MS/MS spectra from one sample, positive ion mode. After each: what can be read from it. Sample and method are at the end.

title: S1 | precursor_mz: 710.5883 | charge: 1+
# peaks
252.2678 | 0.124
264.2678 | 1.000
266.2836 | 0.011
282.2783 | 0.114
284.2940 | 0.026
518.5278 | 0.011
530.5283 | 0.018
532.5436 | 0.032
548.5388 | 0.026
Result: Likely formula C42H81NO8 ([M+H-H2O]+, ion C42H80NO7+). Class: Sphingolipids. Observed at 3325 s.
Assigned peaks: 252.2678: C17H34N+; 264.2678: C18H34N+; 282.2783: C18H36NO+

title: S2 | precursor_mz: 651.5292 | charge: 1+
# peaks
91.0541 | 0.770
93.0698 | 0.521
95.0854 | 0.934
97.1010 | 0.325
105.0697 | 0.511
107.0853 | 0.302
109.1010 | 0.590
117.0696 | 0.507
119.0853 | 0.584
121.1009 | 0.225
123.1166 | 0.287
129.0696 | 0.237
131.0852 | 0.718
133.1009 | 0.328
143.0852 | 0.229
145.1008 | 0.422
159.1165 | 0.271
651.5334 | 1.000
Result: Likely formula C43H72O5 ([M+H-H2O]+, ion C43H71O4+). Observed at 3330 s.
Assigned peaks: 91.0541: C7H7+; 93.0698: C7H9+; 95.0854: C7H11+; 97.1010: C7H13+; 105.0697: C8H9+; 107.0853: C8H11+; 109.1010: C8H13+; 117.0696: C9H9+; 119.0853: C9H11+; 121.1009: C9H13+; 123.1166: C9H15+; 129.0696: C10H9+; 131.0852: C10H11+; 133.1009: C10H13+; 143.0852: C11H11+; 145.1008: C11H13+; 159.1165: C12H15+; 651.5334: precursor

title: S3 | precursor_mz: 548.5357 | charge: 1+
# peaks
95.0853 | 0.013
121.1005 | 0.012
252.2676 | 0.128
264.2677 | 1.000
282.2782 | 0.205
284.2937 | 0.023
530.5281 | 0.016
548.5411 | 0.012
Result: Lipid: Cer 18:1;O2/18:0 (C36H71NO3, [M+H-H2O]+). Observed at 3332 s.
Assigned peaks: 252.2676: C17H34N+; 264.2677: C18H34N+; 282.2782: C18H36NO+; 548.5411: precursor

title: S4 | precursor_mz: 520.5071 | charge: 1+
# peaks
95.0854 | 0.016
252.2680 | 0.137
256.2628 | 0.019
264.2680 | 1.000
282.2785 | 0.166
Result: Cer 18:1;O2/16:0, C34H67NO3, [M+H-H2O]+; ceramide by its class-specific fragments. Observed at 3336 s.
Assigned peaks: 252.2680: C17H34N+; 264.2680: C18H34N+; 282.2785: C18H36NO+

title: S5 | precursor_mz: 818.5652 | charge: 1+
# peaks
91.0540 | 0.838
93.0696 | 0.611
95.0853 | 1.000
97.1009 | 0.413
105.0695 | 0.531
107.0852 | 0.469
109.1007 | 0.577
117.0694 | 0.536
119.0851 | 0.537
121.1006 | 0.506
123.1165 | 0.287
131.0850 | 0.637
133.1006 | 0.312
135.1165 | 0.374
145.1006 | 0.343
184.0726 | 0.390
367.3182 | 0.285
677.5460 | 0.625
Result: Ion formula C47H81NO8P+; adduct and structure open. Observed at 3349 s.
Assigned peaks: 91.0540: C7H7+; 93.0696: C7H9+; 95.0853: C7H11+; 97.1009: C7H13+; 105.0695: C8H9+; 107.0852: C8H11+; 109.1007: C8H13+; 117.0694: C9H9+; 119.0851: C9H11+; 121.1006: C9H13+; 123.1165: C9H15+; 131.0850: C10H11+; 133.1006: C10H13+; 135.1165: C10H15+; 145.1006: C11H13+; 184.0726: C5H15NO4P+; 367.3182: C23H43O3+

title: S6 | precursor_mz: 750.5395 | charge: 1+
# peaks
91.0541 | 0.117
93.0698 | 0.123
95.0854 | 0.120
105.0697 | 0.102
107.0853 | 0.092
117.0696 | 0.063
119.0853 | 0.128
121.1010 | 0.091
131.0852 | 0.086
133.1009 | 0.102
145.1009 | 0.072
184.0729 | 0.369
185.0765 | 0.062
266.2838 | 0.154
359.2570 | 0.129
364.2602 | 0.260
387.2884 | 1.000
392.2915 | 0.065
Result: Ion formula C43H77NO7P+; adduct and structure open. Class: Glycerophospholipids. Observed at 3364 s.
Assigned peaks: 91.0541: C7H7+; 93.0698: C7H9+; 95.0854: C7H11+; 105.0697: C8H9+; 107.0853: C8H11+; 117.0696: C9H9+; 119.0853: C9H11+; 121.1010: C9H13+; 131.0852: C10H11+; 133.1009: C10H13+; 145.1009: C11H13+; 184.0729: C5H15NO4P+; 266.2838: C18H36N+; 359.2570: C23H35O3+; 364.2602: C18H39NO4P+; 387.2884: C25H39O3+; 392.2915: C20H43NO4P+

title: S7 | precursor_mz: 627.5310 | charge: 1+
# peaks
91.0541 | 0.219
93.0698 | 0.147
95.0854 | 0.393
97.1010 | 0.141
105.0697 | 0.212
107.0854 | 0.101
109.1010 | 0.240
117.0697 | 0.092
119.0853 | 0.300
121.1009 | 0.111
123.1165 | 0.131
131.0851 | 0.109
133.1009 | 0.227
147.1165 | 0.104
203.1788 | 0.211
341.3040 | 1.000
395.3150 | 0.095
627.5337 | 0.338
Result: Likely formula C41H72O5 ([M+H-H2O]+, ion C41H71O4+). Observed at 3366 s.
Assigned peaks: 91.0541: C7H7+; 93.0698: C7H9+; 95.0854: C7H11+; 97.1010: C7H13+; 105.0697: C8H9+; 107.0854: C8H11+; 109.1010: C8H13+; 117.0697: C9H9+; 119.0853: C9H11+; 121.1009: C9H13+; 123.1165: C9H15+; 131.0851: C10H11+; 133.1009: C10H13+; 147.1165: C11H15+; 203.1788: C15H23+; 341.3040: C21H41O3+; 395.3150: C24H43O4+; 627.5337: precursor

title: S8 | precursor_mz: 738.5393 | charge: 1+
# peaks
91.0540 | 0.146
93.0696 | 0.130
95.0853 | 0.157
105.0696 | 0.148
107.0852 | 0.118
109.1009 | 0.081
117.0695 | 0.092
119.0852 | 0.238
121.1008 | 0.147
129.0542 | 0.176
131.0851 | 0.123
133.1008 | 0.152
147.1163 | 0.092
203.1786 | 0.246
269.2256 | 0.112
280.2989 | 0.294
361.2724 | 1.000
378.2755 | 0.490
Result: Ion formula C42H77NO7P+; adduct and structure open. Class: Glycerophospholipids. Observed at 3384 s.
Assigned peaks: 91.0540: C7H7+; 93.0696: C7H9+; 95.0853: C7H11+; 105.0696: C8H9+; 107.0852: C8H11+; 109.1009: C8H13+; 117.0695: C9H9+; 119.0852: C9H11+; 121.1008: C9H13+; 129.0542: C6H9O3+; 131.0851: C10H11+; 133.1008: C10H13+; 147.1163: C11H15+; 203.1786: C15H23+; 269.2256: C20H29+; 280.2989: C19H38N+; 361.2724: C23H37O3+; 378.2755: C19H41NO4P+

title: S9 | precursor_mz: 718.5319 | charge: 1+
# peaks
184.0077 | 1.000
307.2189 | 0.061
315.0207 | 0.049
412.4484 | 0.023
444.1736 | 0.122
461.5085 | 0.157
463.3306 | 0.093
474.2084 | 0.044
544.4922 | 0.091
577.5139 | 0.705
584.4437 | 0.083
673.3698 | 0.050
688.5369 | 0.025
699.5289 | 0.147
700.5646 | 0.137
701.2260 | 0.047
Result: Fragments are those of a phosphatidylethanolamine. Mass fits PE 34:1, C39H76NO8P, as [M+H]+. Observed at 3401 s.
Assigned peaks: 461.5085: C33H65+; 544.4922: C32H66NO5+; 584.4437: C33H63NO5P+

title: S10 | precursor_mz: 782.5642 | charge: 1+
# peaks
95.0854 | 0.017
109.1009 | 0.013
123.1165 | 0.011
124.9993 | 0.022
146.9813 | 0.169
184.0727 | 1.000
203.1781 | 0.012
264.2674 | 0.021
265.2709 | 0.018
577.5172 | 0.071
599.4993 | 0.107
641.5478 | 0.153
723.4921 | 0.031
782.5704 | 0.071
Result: Ion formula C42H82NNaO8P+; adduct and structure open. Class: Glycerophospholipids. Observed at 3403 s.
Assigned peaks: 146.9813: C2H5NaO4P+; 641.5478: C40H74NaO4+; 782.5704: precursor

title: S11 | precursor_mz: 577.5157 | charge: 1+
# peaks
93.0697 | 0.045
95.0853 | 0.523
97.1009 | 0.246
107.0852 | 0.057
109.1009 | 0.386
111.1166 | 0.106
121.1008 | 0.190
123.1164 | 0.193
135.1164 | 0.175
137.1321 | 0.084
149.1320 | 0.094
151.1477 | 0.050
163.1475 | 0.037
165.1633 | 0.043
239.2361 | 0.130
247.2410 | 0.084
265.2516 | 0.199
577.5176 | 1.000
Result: Ion formula C37H69O4+; adduct and structure open. Observed at 3406 s.
Assigned peaks: 93.0697: C7H9+; 95.0853: C7H11+; 97.1009: C7H13+; 107.0852: C8H11+; 109.1009: C8H13+; 111.1166: C8H15+; 121.1008: C9H13+; 123.1164: C9H15+; 135.1164: C10H15+; 137.1321: C10H17+; 149.1320: C11H17+; 151.1477: C11H19+; 163.1475: C12H19+; 165.1633: C12H21+; 239.2361: C16H31O+; 247.2410: C18H31+; 265.2516: C18H33O+; 577.5176: precursor

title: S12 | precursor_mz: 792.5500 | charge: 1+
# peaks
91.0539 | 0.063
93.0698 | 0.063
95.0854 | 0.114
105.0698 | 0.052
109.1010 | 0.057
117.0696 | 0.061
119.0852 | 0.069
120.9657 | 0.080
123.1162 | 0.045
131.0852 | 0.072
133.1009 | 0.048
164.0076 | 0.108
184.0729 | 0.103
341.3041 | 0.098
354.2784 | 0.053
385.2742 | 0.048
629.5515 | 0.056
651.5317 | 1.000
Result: Ion formula C45H79NO8P+; adduct and structure open. Observed at 3407 s.
Assigned peaks: 91.0539: C7H7+; 93.0698: C7H9+; 95.0854: C7H11+; 105.0698: C8H9+; 109.1010: C8H13+; 117.0696: C9H9+; 119.0852: C9H11+; 123.1162: C9H15+; 131.0852: C10H11+; 133.1009: C10H13+; 184.0729: C5H15NO4P+; 341.3041: C21H41O3+; 354.2784: C24H36NO+; 385.2742: C25H37O3+; 651.5317: C43H71O4+

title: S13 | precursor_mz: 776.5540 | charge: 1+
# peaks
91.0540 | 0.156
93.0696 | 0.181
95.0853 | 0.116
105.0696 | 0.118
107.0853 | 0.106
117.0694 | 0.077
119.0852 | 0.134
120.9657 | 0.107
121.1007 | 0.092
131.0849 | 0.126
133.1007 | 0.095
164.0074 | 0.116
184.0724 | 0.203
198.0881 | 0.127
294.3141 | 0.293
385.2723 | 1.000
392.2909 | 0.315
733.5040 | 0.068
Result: Ion formula C45H79NO7P+; adduct and structure open. Observed at 3416 s.
Assigned peaks: 91.0540: C7H7+; 93.0696: C7H9+; 95.0853: C7H11+; 105.0696: C8H9+; 107.0853: C8H11+; 117.0694: C9H9+; 119.0852: C9H11+; 121.1007: C9H13+; 131.0849: C10H11+; 133.1007: C10H13+; 184.0724: C5H15NO4P+; 198.0881: C6H17NO4P+; 294.3141: C20H40N+; 385.2723: C25H37O3+; 392.2909: C20H43NO4P+

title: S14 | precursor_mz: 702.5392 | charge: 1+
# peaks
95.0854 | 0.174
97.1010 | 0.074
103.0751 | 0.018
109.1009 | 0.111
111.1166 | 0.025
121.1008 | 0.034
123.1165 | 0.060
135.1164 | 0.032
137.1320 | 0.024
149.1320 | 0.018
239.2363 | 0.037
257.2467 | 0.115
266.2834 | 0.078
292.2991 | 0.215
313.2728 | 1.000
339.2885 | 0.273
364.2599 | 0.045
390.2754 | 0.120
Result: Ion formula C39H77NO7P+; adduct and structure open. Class: Glycerophospholipids. Observed at 3420 s.
Assigned peaks: 95.0854: C7H11+; 97.1010: C7H13+; 109.1009: C8H13+; 123.1165: C9H15+; 257.2467: C16H33O2+; 266.2834: C18H36N+; 292.2991: C20H38N+; 313.2728: C19H37O3+; 339.2885: C21H39O3+; 364.2599: C18H39NO4P+; 390.2754: C20H41NO4P+

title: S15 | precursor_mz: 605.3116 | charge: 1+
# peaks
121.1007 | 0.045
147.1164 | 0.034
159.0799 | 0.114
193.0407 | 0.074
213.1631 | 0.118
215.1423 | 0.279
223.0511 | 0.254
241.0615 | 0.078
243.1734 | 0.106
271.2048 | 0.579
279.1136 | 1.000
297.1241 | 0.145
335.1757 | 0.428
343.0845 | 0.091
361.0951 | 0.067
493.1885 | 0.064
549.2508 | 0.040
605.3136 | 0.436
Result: C33H50O6P2, seen as [M+H]+. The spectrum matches Bis (2,4-di-tert-butylphenyl) pentaerythritol diphosphite, CC(C)(C)c1ccc(OP2OCC3(CO2)COP(Oc2ccc(C(C)(C)C)cc2C(C)(C)C)OC3)c(C(C)(C)C)c1 (MSI level 2). Observed at 3442 s.
Assigned peaks: 159.0799: C11H11O+; 213.1631: C16H21+; 215.1423: C15H19O+; 223.0511: C11H12O3P+; 243.1734: C17H23O+; 271.2048: C19H27O+; 279.1136: C15H20O3P+; 335.1757: C19H28O3P+; 605.3136: precursor

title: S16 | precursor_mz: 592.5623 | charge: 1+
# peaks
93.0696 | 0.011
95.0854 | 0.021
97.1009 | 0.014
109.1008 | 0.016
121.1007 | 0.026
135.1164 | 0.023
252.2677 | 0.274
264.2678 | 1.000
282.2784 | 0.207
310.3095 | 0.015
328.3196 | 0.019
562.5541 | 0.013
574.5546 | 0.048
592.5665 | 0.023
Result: ceramide; Cer 18:1;O2/20:1; C38H73NO3; [M+H]+. Observed at 3458 s.
Assigned peaks: 252.2677: C17H34N+; 264.2678: C18H34N+; 282.2784: C18H36NO+; 574.5546: C38H72NO2+ loss of H2O; 592.5665: precursor

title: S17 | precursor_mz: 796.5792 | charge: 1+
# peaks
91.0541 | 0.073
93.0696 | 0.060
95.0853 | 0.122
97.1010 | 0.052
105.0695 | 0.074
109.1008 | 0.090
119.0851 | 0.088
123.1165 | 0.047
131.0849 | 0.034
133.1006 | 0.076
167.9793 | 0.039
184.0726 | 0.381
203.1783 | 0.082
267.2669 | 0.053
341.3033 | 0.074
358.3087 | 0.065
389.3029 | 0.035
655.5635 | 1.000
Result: Ion formula C45H83NO8P+; adduct and structure open. Observed at 3471 s.
Assigned peaks: 91.0541: C7H7+; 93.0696: C7H9+; 95.0853: C7H11+; 97.1010: C7H13+; 105.0695: C8H9+; 109.1008: C8H13+; 119.0851: C9H11+; 123.1165: C9H15+; 133.1006: C10H13+; 184.0726: C5H15NO4P+; 203.1783: C15H23+; 267.2669: C18H35O+; 341.3033: C21H41O3+; 358.3087: C24H40NO+; 655.5635: C43H75O4+

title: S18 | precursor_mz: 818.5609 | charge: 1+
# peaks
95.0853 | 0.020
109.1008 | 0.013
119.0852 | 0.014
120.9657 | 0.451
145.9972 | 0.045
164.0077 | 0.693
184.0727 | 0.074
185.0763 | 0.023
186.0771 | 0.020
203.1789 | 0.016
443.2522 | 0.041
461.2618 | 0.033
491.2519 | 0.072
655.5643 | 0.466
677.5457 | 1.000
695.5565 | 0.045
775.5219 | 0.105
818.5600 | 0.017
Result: Ion formula C45H82NNaO8P+; adduct and structure open. Observed at 3478 s.
Assigned peaks: 145.9972: C2H6NNaO3P+; 164.0077: C2H8NNaO4P+; 443.2522: C21H41NaO6P+; 491.2519: C25H41NaO6P+; 677.5457: C43H74NaO4+; 775.5219: C43H77NaO8P+ loss of C2H5N; 818.5600: precursor

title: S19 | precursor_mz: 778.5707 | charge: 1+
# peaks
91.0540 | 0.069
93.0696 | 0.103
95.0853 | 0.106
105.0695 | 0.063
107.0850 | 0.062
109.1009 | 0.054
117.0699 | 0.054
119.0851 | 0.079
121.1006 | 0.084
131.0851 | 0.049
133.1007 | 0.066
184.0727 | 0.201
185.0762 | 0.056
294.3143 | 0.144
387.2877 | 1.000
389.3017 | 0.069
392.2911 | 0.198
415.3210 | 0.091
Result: Ion formula C45H81NO7P+; adduct and structure open. Observed at 3480 s.
Assigned peaks: 91.0540: C7H7+; 93.0696: C7H9+; 95.0853: C7H11+; 105.0695: C8H9+; 107.0850: C8H11+; 109.1009: C8H13+; 117.0699: C9H9+; 119.0851: C9H11+; 121.1006: C9H13+; 131.0851: C10H11+; 133.1007: C10H13+; 184.0727: C5H15NO4P+; 294.3143: C20H40N+; 387.2877: C25H39O3+; 392.2911: C20H43NO4P+; 415.3210: C27H43O3+

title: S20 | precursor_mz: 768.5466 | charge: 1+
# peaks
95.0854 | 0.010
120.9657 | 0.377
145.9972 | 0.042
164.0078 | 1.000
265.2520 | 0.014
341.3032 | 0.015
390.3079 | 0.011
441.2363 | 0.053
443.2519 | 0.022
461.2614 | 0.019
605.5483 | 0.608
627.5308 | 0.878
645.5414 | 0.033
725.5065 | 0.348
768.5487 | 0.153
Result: Lipid PE 36:1 (C41H80NO8P, [M+Na]+); chains and positions are not fixed. Observed at 3490 s.
Assigned peaks: 145.9972: C2H6NNaO3P+; 164.0078: C2H8NNaO4P+; 441.2363: C21H39NaO6P+; 627.5308: C39H72NaO4+; 725.5065: C39H75NaO8P+ loss of C2H5N; 768.5487: precursor

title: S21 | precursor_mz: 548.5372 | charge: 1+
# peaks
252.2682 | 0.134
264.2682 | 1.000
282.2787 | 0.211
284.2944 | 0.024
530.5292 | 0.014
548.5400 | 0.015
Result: ceramide; Cer 18:1;O2/18:0; C36H71NO3; [M+H-H2O]+. Observed at 3501 s.
Assigned peaks: 252.2682: C17H34N+; 264.2682: C18H34N+; 282.2787: C18H36NO+; 548.5400: precursor

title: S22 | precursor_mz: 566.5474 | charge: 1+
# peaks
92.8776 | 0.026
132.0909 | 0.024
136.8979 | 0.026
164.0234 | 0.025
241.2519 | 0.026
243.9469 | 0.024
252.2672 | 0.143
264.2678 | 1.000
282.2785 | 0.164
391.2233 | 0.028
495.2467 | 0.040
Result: Cer 18:1;O2/18:0, C36H71NO3, [M+H]+; ceramide by its class-specific fragments. Observed at 3502 s.
Assigned peaks: 252.2672: C17H34N+; 264.2678: C18H34N+; 282.2785: C18H36NO+

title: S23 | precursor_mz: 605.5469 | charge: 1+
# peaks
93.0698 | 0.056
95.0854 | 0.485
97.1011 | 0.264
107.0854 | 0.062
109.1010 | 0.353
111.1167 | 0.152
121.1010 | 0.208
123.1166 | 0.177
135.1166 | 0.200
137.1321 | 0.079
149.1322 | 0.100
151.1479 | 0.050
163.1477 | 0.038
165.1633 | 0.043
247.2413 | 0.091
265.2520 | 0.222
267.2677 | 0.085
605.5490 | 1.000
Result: Likely formula C39H74O5 ([M+H-H2O]+, ion C39H73O4+). Observed at 3504 s.
Assigned peaks: 93.0698: C7H9+; 95.0854: C7H11+; 97.1011: C7H13+; 107.0854: C8H11+; 109.1010: C8H13+; 111.1167: C8H15+; 121.1010: C9H13+; 123.1166: C9H15+; 135.1166: C10H15+; 137.1321: C10H17+; 149.1322: C11H17+; 151.1479: C11H19+; 163.1477: C12H19+; 165.1633: C12H21+; 247.2413: C18H31+; 265.2520: C18H33O+; 267.2677: C18H35O+; 605.5490: precursor

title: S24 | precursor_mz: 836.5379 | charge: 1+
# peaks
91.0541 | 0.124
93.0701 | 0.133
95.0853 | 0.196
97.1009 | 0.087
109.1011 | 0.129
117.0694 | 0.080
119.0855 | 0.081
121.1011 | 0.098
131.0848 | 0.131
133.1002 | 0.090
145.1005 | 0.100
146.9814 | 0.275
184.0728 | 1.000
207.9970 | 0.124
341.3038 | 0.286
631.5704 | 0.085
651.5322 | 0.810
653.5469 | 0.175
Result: Lipid PS 40:6 (C46H78NO10P, [M+H]+); chains and positions are not fixed. Observed at 3517 s.
Assigned peaks: 91.0541: C7H7+; 93.0701: C7H9+; 95.0853: C7H11+; 97.1009: C7H13+; 109.1011: C8H13+; 117.0694: C9H9+; 119.0855: C9H11+; 121.1011: C9H13+; 131.0848: C10H11+; 133.1002: C10H13+; 145.1005: C11H13+; 184.0728: C5H15NO4P+; 341.3038: C21H41O3+; 653.5469: C43H73O4+

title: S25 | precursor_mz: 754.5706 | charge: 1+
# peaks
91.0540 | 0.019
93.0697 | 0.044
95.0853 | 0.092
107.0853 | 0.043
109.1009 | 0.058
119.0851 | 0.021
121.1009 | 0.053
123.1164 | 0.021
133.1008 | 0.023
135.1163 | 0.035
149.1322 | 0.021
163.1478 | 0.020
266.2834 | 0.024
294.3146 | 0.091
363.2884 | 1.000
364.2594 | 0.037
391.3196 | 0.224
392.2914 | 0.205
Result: Ion formula C43H81NO7P+; adduct and structure open. Observed at 3535 s.
Assigned peaks: 93.0697: C7H9+; 95.0853: C7H11+; 107.0853: C8H11+; 109.1009: C8H13+; 121.1009: C9H13+; 294.3146: C20H40N+; 363.2884: C23H39O3+; 391.3196: C25H43O3+; 392.2914: C20H43NO4P+

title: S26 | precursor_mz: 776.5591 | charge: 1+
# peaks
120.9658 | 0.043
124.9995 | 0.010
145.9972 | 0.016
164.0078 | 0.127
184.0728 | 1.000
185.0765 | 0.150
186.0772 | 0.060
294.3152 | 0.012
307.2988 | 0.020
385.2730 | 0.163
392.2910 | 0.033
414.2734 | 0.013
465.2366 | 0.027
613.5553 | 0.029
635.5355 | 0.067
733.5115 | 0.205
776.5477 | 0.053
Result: Precursor ion composition C45H79NO7P+; no structure assigned. Observed at 3539 s.
Assigned peaks: 184.0728: C5H15NO4P+; 385.2730: C25H37O3+; 733.5115: C43H74O7P+ loss of C2H5N; 776.5477: precursor

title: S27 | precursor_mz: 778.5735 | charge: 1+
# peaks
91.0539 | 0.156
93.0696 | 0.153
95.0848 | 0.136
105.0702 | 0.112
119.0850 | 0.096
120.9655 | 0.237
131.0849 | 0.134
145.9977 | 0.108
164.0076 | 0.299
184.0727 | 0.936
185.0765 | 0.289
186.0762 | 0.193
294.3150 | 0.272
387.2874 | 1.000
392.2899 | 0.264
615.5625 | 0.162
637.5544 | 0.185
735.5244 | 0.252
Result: Ion formula C45H81NO7P+; adduct and structure open. Class: Glycerophospholipids. Observed at 3546 s.
Assigned peaks: 91.0539: C7H7+; 93.0696: C7H9+; 95.0848: C7H11+; 105.0702: C8H9+; 119.0850: C9H11+; 131.0849: C10H11+; 184.0727: C5H15NO4P+; 294.3150: C20H40N+; 387.2874: C25H39O3+; 392.2899: C20H43NO4P+; 637.5544: C43H73O3+

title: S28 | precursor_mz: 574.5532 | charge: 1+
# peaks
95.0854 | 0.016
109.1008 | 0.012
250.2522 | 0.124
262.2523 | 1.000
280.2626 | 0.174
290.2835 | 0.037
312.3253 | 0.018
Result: Ion formula C38H72NO2+; adduct and structure open. Class: Fatty Acyls. Observed at 3550 s.
Assigned peaks: 250.2522: C17H32N+; 262.2523: C18H32N+; 280.2626: C18H34NO+

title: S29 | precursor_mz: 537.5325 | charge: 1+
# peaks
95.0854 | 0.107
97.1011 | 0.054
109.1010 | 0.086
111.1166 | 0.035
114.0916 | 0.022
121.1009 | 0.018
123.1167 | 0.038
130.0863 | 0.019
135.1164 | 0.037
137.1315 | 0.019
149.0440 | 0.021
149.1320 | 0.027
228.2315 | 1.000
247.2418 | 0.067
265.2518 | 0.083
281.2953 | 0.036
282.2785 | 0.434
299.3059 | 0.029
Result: Ion formula C34H69N2O2+; adduct and structure open. Observed at 3565 s.
Assigned peaks: 95.0854: C7H11+; 97.1011: C7H13+; 109.1010: C8H13+; 228.2315: C14H30NO+; 247.2418: C18H31+; 265.2518: C18H33O+; 282.2785: C18H36NO+

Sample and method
Species: Mus musculus
Instrument: LTQ Orbitrap Velos
Sample metadata: material: brain cortex; strain: C57BL/6J; time: 4 days; treatment: wild-type West Nile virus; method: LC-MS/MS lipidomics, positive mode, C18 150 mm; extract: MPLEx chloroform/methanol, lipid phase
Dataset: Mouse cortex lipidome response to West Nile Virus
